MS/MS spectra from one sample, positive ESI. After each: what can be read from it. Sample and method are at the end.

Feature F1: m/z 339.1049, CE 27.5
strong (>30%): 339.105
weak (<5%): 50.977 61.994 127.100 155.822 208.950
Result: No annotation.

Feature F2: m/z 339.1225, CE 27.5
strong (>30%): 98.976 116.986 140.002 159.044 [C10H7O2+] 203.085 [C16H11+] 231.081 [C17H11O+] 259.075 [C18H11O2+ (C2H8O3 lost)] 297.991 309.112 [C19H17O4+ (CH2O lost)] 316.001 339.122 [C20H19O5+ (precursor)]
medium (5-30%): 56.965 158.012 181.029 191.086 [C15H11+] 202.078 [C16H10+•] 249.091 [C17H13O2+ (C3H6O3 lost)] 274.976
Result: Ion formula C20H19O5+; adduct and structure open. (p = 0.97).

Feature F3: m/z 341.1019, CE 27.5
strong (>30%): 137.060 [C8H9O2+] 253.086 [C16H13O3+ (C3H4O3 lost)] 291.101 323.091 [C19H15O5+ (H2O lost)]
medium (5-30%): 122.036 [C7H6O2+•] 187.075 [C12H11O2+] 189.091 [C12H13O2+] 203.086 [C16H11+] 210.067 [C14H10O2+•] 217.086 [C13H13O3+] 219.081 [C16H11O+] 248.083 [C17H12O2+•] 263.107 [C18H15O2+ (CH2O4 lost)] 281.081 [C17H13O4+ (C2H4O2 lost)] 295.098 [C18H15O4+ (CH2O2 lost)] 311.128 323.129 341.101 [C19H17O6+ (precursor)]
Result: Ion formula C19H17O6+; adduct and structure open. (p = 0.98).

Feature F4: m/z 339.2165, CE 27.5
strong (>30%): 55.055 [C4H7+] 67.055 [C5H7+] 69.071 [C5H9+] 79.055 [C6H7+] 81.071 [C6H9+] 83.086 [C6H11+] 91.055 [C7H7+] 93.070 [C7H9+] 95.086 [C7H11+] 107.086 [C8H11+] 117.070 [C9H9+] 131.086 [C10H11+] 149.096 [C10H13O+] 219.175 [C15H23O+] 339.217 [C19H31O5+ (precursor)]
medium (5-30%): 95.049 [C6H7O+] 105.070 [C8H9+] 145.101 [C11H13+]
Result: Ion formula C19H31O5+; adduct and structure open. (p = 1.00).

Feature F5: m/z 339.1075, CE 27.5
strong (>30%): 147.044 [C9H7O2+]
medium (5-30%): 91.055 [C7H7+] 119.049 [C8H7O+]
Result: [M+H]+ of 1,3,4-trihydroxy-5-[(E)-3-(4-hydroxyphenyl)prop-2-enoyl]oxycyclohexane-1-carboxylic acid (C16H18O8); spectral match. O=C(C=Cc1ccc(O)cc1)OC1CC(O)(C(=O)O)CC(O)C1O The spectrum does not separate it from 4-P-Coumaroylquinic acid (O=C(C=Cc1ccc(O)cc1)OC1C(O)CC(O)(C(=O)O)CC1O).

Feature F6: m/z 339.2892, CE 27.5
strong (>30%): 55.055 [C4H7+] 57.071 [C4H9+] 67.055 [C5H7+] 69.071 [C5H9+] 81.070 [C6H9+] 83.086 [C6H11+] 95.086 [C7H11+] 339.289 [C21H39O3+ (precursor)]
medium (5-30%): 57.034 [C3H5O+] 71.086 [C5H11+] 79.055 [C6H7+] 93.070 [C7H9+] 97.102 [C7H13+] 107.085 [C8H11+] 109.102 [C8H13+] 121.101 [C9H13+] 135.118 [C10H15+] 297.987
Result: C21H39O3+; most likely C21H40O4 as [M+H-H2O]+. No structure assigned. Likely class: Glycerolipids. (p = 0.96).

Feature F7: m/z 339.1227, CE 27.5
strong (>30%): 135.044 [C8H7O2+]
medium (5-30%): 56.965 98.976 116.986 140.002 158.012 175.076 [C11H11O2+] 181.028 191.085 [C15H11+] 203.086 [C16H11+] 219.080 [C16H11O+] 247.075 [C17H11O2+ (C3H8O3 lost)] 249.091 [C17H13O2+ (C3H6O3 lost)] 277.086 [C18H13O3+ (C2H6O2 lost)] 297.991 309.111 316.001 321.114
Result: Ion formula C20H19O5+; adduct and structure open. (p = 0.99).

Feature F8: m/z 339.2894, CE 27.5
strong (>30%): 55.055 [C4H7+] 57.034 [C3H5O+] 67.055 [C5H7+] 69.071 [C5H9+] 81.071 [C6H9+] 83.086 [C6H11+] 95.086 [C7H11+] 339.289 [C21H39O3+ (precursor)]
medium (5-30%): 57.071 [C4H9+] 71.086 [C5H11+] 79.055 [C6H7+] 93.071 [C7H9+] 97.102 [C7H13+] 107.086 [C8H11+] 109.102 [C8H13+] 121.102 [C9H13+] 135.118 [C10H15+] 316.002
Result: C21H39O3+; most likely C21H40O4 as [M+H-H2O]+. No structure assigned. (p = 0.96).

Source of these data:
Organism listed for the study: Ginkgo biloba
Acquired on: Q Exactive
Study: Reference metabolome of Ginkgo biloba, several tissues, redundant spectra removed
